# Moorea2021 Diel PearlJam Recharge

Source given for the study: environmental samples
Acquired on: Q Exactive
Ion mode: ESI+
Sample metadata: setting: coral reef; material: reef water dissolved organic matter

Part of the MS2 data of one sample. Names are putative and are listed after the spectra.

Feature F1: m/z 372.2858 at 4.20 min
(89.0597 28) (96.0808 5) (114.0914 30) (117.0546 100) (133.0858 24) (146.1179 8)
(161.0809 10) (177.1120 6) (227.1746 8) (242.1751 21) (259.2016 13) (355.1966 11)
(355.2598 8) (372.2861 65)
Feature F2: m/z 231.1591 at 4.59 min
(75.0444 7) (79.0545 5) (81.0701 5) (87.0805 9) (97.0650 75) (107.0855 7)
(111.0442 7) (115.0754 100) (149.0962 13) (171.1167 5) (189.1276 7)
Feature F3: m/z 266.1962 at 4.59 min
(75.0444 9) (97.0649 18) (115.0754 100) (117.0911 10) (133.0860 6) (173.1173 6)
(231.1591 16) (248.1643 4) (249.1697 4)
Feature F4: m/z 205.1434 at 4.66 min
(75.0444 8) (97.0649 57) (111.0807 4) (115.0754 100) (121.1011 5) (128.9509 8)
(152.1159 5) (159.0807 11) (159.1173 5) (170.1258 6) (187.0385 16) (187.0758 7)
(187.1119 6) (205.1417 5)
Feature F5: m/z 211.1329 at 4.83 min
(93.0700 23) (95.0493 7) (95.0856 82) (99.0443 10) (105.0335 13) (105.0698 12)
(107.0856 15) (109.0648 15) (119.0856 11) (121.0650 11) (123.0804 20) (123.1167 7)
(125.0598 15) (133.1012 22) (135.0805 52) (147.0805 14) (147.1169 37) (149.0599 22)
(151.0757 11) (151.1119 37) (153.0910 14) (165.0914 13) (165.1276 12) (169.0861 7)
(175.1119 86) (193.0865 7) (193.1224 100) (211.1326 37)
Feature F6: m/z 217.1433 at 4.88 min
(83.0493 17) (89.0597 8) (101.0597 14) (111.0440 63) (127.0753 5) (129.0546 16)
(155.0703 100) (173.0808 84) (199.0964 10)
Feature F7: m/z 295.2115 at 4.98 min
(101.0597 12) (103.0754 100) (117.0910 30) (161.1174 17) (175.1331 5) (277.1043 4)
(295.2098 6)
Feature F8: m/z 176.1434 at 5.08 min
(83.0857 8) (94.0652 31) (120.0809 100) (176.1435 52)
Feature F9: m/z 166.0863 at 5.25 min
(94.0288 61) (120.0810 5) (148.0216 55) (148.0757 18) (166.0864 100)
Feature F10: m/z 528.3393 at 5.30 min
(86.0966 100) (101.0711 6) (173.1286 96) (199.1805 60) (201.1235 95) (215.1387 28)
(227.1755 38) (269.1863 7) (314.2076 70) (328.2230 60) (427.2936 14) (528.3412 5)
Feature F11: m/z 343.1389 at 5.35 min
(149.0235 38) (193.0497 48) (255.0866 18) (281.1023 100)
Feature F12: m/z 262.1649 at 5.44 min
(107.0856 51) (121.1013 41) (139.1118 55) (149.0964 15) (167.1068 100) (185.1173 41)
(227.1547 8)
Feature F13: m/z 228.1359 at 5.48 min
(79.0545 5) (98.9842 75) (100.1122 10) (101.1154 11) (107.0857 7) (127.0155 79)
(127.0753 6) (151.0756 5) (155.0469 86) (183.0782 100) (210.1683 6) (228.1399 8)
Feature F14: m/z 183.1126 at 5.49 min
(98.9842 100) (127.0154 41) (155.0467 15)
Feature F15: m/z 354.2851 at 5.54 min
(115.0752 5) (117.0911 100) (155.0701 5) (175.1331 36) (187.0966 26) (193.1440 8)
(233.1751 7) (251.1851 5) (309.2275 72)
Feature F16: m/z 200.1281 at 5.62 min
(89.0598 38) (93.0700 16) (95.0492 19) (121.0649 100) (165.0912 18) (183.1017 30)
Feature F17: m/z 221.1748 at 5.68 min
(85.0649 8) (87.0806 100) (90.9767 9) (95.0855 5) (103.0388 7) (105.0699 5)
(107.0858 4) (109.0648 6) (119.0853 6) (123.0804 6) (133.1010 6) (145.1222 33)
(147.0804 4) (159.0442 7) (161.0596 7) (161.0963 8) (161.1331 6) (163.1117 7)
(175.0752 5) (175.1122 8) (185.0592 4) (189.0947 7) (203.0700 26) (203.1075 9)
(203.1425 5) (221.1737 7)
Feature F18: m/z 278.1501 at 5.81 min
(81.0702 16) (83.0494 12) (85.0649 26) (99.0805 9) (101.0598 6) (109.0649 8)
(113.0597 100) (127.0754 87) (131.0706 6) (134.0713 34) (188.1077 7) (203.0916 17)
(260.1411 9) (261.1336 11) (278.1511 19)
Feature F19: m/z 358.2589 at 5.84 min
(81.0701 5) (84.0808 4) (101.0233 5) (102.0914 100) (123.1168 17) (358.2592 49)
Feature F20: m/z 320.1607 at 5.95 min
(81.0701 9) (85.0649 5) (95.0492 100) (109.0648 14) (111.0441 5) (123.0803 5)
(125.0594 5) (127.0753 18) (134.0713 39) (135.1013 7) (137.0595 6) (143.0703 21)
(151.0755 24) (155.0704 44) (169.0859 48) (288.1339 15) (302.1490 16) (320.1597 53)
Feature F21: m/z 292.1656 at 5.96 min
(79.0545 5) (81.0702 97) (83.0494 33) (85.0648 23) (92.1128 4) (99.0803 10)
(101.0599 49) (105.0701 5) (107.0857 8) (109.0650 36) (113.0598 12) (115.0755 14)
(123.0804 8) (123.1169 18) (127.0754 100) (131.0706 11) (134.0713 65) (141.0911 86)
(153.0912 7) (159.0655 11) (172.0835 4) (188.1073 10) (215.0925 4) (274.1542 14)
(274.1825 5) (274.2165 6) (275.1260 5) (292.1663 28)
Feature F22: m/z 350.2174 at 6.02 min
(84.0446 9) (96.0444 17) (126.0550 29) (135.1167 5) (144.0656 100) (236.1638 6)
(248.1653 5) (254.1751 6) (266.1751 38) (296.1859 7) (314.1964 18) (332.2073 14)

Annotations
F1 (372.2858): Ion C19H38N3O4+, likely [M+H]+ of C19H37N3O4; structure open.
Candidates for C19H37N3O4 [M+H]+, with the chance of each: COC(=O)CCCCCNC(=O)CCCCCNC(=O)CCCCCN (in silico) (0.16); something else (0.84)
Annotated peaks: m/z 96.0808 C6H10N+; m/z 114.0914 C6H12NO+; m/z 117.0546 C5H9O3+; m/z 146.1179 C7H16NO2+; m/z 161.0809 C7H13O4+; m/z 227.1746 C12H23N2O2+; m/z 242.1751 C13H24NO3+; m/z 259.2016 C13H27N2O3+; m/z 355.2598 C19H35N2O4+ (loss of NH3); m/z 372.2861 precursor
F2 (231.1591): Ion formula C12H23O4+; adduct and structure open.
Annotated peaks: m/z 75.0444 C3H7O2+; m/z 79.0545 C6H7+; m/z 81.0701 C6H9+; m/z 87.0805 C5H11O+; m/z 97.0650 C6H9O+; m/z 107.0855 C8H11+; m/z 111.0442 C6H7O2+; m/z 115.0754 C6H11O2+; m/z 149.0962 C10H13O+ (loss of C2H10O3)
F3 (266.1962): Ion C12H28NO5+, likely [M+NH4]+ of C12H24O5; structure open.
Annotated peaks: m/z 75.0444 C3H7O2+; m/z 97.0649 C6H9O+; m/z 115.0754 C6H11O2+; m/z 117.0911 C6H13O2+; m/z 133.0860 C6H13O3+; m/z 173.1173 C9H17O3+ (loss of C3H11NO2); m/z 231.1591 C12H23O4+ (loss of H2O + NH3); m/z 249.1697 C12H25O5+ (loss of NH3)
F4 (205.1434): Ion C10H21O4+, likely [M+H]+ of C10H20O4; structure open.
Annotated peaks: m/z 75.0444 C3H7O2+; m/z 97.0649 C6H9O+; m/z 111.0807 C7H11O+ (loss of C3H10O3); m/z 115.0754 C6H11O2+ (loss of C4H10O2); m/z 121.1011 C9H13+ (loss of CH8O4); m/z 205.1417 precursor
F5 (211.1329): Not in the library, but it fragments like Methyl jasmonate (CCC=CCC1C(=O)CCC1CC(=O)OC) offset by -14.0157 = -CH2. (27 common, 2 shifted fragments) Formula C12H18O3, [M+H]+. Treat the relationship as a lead only.
Annotated peaks: m/z 93.0700 C7H9+; m/z 95.0493 C6H7O+; m/z 95.0856 C7H11+; m/z 105.0698 C8H9+; m/z 107.0856 C8H11+; m/z 109.0648 C7H9O+; m/z 119.0856 C9H11+ (loss of C3H8O3); m/z 123.0804 C8H11O+ (loss of C4H8O2); m/z 123.1167 C9H15+ (loss of C3H4O3); m/z 133.1012 C10H13+ (loss of C2H6O3); m/z 135.0805 C9H11O+ (loss of C3H8O2); m/z 147.1169 C11H15+ (loss of CH2O2 + H2O); m/z 151.0757 C9H11O2+ (loss of C3H8O); m/z 151.1119 C10H15O+ (loss of C2H4O2); m/z 165.0914 C10H13O2+ (loss of C2H6O); m/z 165.1276 C11H17O+ (loss of CH2O2); m/z 169.0861 C9H13O3+ (loss of C3H6); m/z 175.1119 C12H15O+ (loss of 2 H2O); m/z 193.1224 C12H17O2+ (loss of H2O); m/z 211.1326 precursor
F6 (217.1433): Ion C11H21O4+, likely [M+H]+ of C11H20O4; structure open.
Annotated peaks: m/z 83.0493 C5H7O+; m/z 89.0597 C4H9O2+; m/z 101.0597 C5H9O2+; m/z 111.0440 C6H7O2+; m/z 127.0753 C7H11O2+ (loss of C4H10O2); m/z 129.0546 C6H9O3+ (loss of C5H12O); m/z 155.0703 C8H11O3+ (loss of C3H10O); m/z 173.0808 C8H13O4+ (loss of C3H8)
F7 (295.2115): Ion C14H31O6+, likely [M+H]+ of C14H30O6; structure open.
Candidates for C14H30O6 [M+H]+, with the chance of each: CC(O)COC(C)COC(C)COC(C)COCCO (in silico) (0.14); CC(O)COCC(C)OCCOC(C)COCC(C)O (0.03); something else (0.83)
Annotated peaks: m/z 101.0597 C5H9O2+; m/z 103.0754 C5H11O2+; m/z 117.0910 C6H13O2+; m/z 161.1174 C8H17O3+; m/z 175.1331 C9H19O3+; m/z 295.2098 precursor
F8 (176.1434): Ion formula C12H18N+; adduct and structure open.
Annotated peaks: m/z 83.0857 C6H11+ (loss of C6H7N); m/z 94.0652 C6H8N+ (loss of C6H10); m/z 120.0809 C8H10N+ (loss of C4H8); m/z 176.1435 precursor
F9 (166.0863): Ion formula C9H12NO2+; adduct and structure open.
Candidates for C9H11NO2 [M+H]+, with the chance of each: 3-propan-2-yl-3H-pyrrolo[1,2-c][1,3]oxazol-1-one, CC(C)C1OC(=O)c2cccn21 (0.10); something else (0.90)
Annotated peaks: m/z 94.0288 C5H4NO+ (loss of C4H8O); m/z 120.0810 C8H10N+ (loss of CH2O2); m/z 148.0757 C9H10NO+ (loss of H2O); m/z 166.0864 precursor
F10 (528.3393): Ion C25H46N5O7+, likely [M+H]+ of C25H45N5O7; structure open.
Annotated peaks: m/z 86.0966 C5H12N+; m/z 101.0711 C4H9N2O+; m/z 173.1286 C8H17N2O2+; m/z 199.1805 C11H23N2O+; m/z 201.1235 C9H17N2O3+; m/z 215.1387 C10H19N2O3+; m/z 227.1755 C12H23N2O2+; m/z 269.1863 C14H25N2O3+; m/z 314.2076 C15H28N3O4+; m/z 328.2230 C16H30N3O4+; m/z 528.3412 precursor
F11 (343.1389): Ion C16H23O8+, likely [M+H]+ of C16H22O8; structure open. Class: Benzene and substituted derivatives.
Candidates for C16H22O8 [M+H]+, with the chance of each: bis[2-(2-hydroxyethoxy)ethyl] benzene-1,3-dicarboxylate, O=C(OCCOCCO)c1cccc(C(=O)OCCOCCO)c1 (0.11); bis[2-(2-hydroxyethoxy)ethyl] benzene-1,4-dicarboxylate, O=C(OCCOCCO)c1ccc(C(=O)OCCOCCO)cc1 (0.10); something else (0.79)
Annotated peaks: m/z 149.0235 C8H5O3+; m/z 193.0497 C10H9O4+; m/z 255.0866 C12H15O6+ (loss of C4H8O2); m/z 281.1023 C14H17O6+ (loss of C2H6O2)
F12 (262.1649): Ion C12H24NO5+, likely [M+NH4]+ of C12H20O5; structure open.
Annotated peaks: m/z 107.0856 C8H11+; m/z 121.1013 C9H13+; m/z 139.1118 C9H15O+; m/z 149.0964 C10H13O+; m/z 167.1068 C10H15O2+ (loss of C2H9NO3); m/z 185.1173 C10H17O3+ (loss of C2H7NO2)
F13 (228.1359): Ion C8H23NO4P+, likely [M+NH4]+ of C8H19O4P; structure open.
Candidates for C8H19O4P [M+NH4]+, with the chance of each: butyl diethyl phosphate, CCCCOP(=O)(OCC)OCC (0.40); diethyl 2-methylpropyl phosphate, CCOP(=O)(OCC)OCC(C)C (0.03); something else (0.57)
Annotated peaks: m/z 79.0545 C6H7+; m/z 98.9842 H4O4P+; m/z 107.0857 C8H11+; m/z 127.0155 C2H8O4P+; m/z 155.0469 C4H12O4P+ (loss of C4H11N); m/z 183.0782 C6H16O4P+ (loss of C2H7N)
F14 (183.1126): No annotation.
F15 (354.2851): Ion C17H40NO6+, likely [M+NH4]+ of C17H36O6; structure open. Class: Organooxygen compounds.
Candidates for C17H36O6 [M+NH4]+, with the chance of each: CCOCC(C)OCC(C)OCC(C)OCC(C)OCC(C)O (0.43); CCOC(C)COC(C)COC(C)COC(C)COC(C)CO (0.11); CCOCCCOCCCOCCCOCCCOCCCO (in silico) (0.03); something else (0.43)
Annotated peaks: m/z 115.0752 C6H11O2+; m/z 117.0911 C6H13O2+; m/z 155.0701 C8H11O3+; m/z 175.1331 C9H19O3+; m/z 187.0966 C9H15O4+; m/z 193.1440 C9H21O4+; m/z 251.1851 C12H27O5+; m/z 309.2275 C15H33O6+ (loss of C2H7N)
F16 (200.1281): Ion formula C10H18NO3+; adduct and structure open.
Annotated peaks: m/z 89.0598 C4H9O2+; m/z 93.0700 C7H9+; m/z 95.0492 C6H7O+; m/z 121.0649 C8H9O+ (loss of C2H9NO2); m/z 165.0912 C10H13O2+ (loss of H2O + NH3); m/z 183.1017 C10H15O3+ (loss of NH3)
F17 (221.1748): Ion C11H25O4+, likely [M+H]+ of C11H24O4; structure open.
Annotated peaks: m/z 85.0649 C5H9O+; m/z 87.0806 C5H11O+; m/z 95.0855 C7H11+; m/z 103.0388 C4H7O3+; m/z 105.0699 C8H9+; m/z 107.0858 C8H11+; m/z 109.0648 C7H9O+; m/z 119.0853 C9H11+; m/z 123.0804 C8H11O+ (loss of C3H14O3); m/z 133.1010 C10H13+ (loss of CH12O4); m/z 145.1222 C8H17O2+ (loss of C3H8O2); m/z 221.1737 precursor
F18 (278.1501): Ion C14H20N3O3+, likely [M+H]+ of C14H19N3O3; structure open.
Annotated peaks: m/z 81.0702 C6H9+; m/z 83.0494 C5H7O+; m/z 85.0649 C5H9O+; m/z 99.0805 C6H11O+; m/z 101.0598 C5H9O2+; m/z 109.0649 C7H9O+; m/z 113.0597 C6H9O2+; m/z 127.0754 C7H11O2+; m/z 131.0706 C6H11O3+; m/z 134.0713 C7H8N3+; m/z 188.1077 C12H14NO+ (loss of C2H6N2O2); m/z 278.1511 precursor
F19 (358.2589): Best ion formula, uncertain: C19H36NO5+.
Candidates for C19H35NO5 [M+H]+, with the chance of each: CCCCOC(=O)CCC(=O)OC1CC(C)(C)N(CCO)C(C)(C)C1 (in silico) (0.12); something else (0.88)
Annotated peaks: m/z 81.0701 C6H9+; m/z 84.0808 C5H10N+; m/z 101.0233 C4H5O3+; m/z 102.0914 C5H12NO+; m/z 123.1168 C9H15+; m/z 358.2592 precursor
F20 (320.1607): Ion C16H22N3O4+, likely [M+H]+ of C16H21N3O4; structure open.
Annotated peaks: m/z 81.0701 C6H9+; m/z 85.0649 C5H9O+; m/z 95.0492 C6H7O+; m/z 109.0648 C7H9O+; m/z 111.0441 C6H7O2+; m/z 123.0803 C8H11O+; m/z 125.0594 C7H9O2+; m/z 127.0753 C7H11O2+; m/z 134.0713 C7H8N3+; m/z 135.1013 C6H15O3+; m/z 137.0595 C8H9O2+; m/z 143.0703 C7H11O3+; m/z 151.0755 C9H11O2+; m/z 155.0704 C8H11O3+; m/z 169.0859 C9H13O3+; m/z 288.1339 C15H18N3O3+ (loss of CH4O); m/z 320.1597 precursor
F21 (292.1656): Ion formula C15H22N3O3+; adduct and structure open.
Annotated peaks: m/z 79.0545 C6H7+; m/z 81.0702 C6H9+; m/z 83.0494 C5H7O+; m/z 85.0648 C5H9O+; m/z 99.0803 C6H11O+; m/z 101.0599 C5H9O2+; m/z 105.0701 C8H9+; m/z 107.0857 C8H11+; m/z 109.0650 C7H9O+; m/z 113.0598 C6H9O2+; m/z 115.0755 C6H11O2+; m/z 123.0804 C8H11O+; m/z 123.1169 C9H15+; m/z 127.0754 C7H11O2+; m/z 131.0706 C6H11O3+; m/z 134.0713 C7H8N3+; m/z 141.0911 C8H13O2+; m/z 153.0912 C9H13O2+; m/z 188.1073 C12H14NO+; m/z 274.1542 C15H20N3O2+ (loss of H2O); m/z 292.1663 precursor
F22 (350.2174): Ion formula C16H32NO7+; adduct and structure open.
Annotated peaks: m/z 84.0446 C4H6NO+; m/z 96.0444 C5H6NO+; m/z 126.0550 C6H8NO2+; m/z 135.1167 C10H15+; m/z 144.0656 C6H10NO3+; m/z 236.1638 C14H22NO2+; m/z 248.1653 C15H22NO2+; m/z 254.1751 C14H24NO3+ (loss of C2H8O4); m/z 266.1751 C15H24NO3+ (loss of CH8O4); m/z 296.1859 C16H26NO4+ (loss of 3 H2O); m/z 314.1964 C16H28NO5+ (loss of 2 H2O); m/z 332.2073 C16H30NO6+ (loss of H2O)
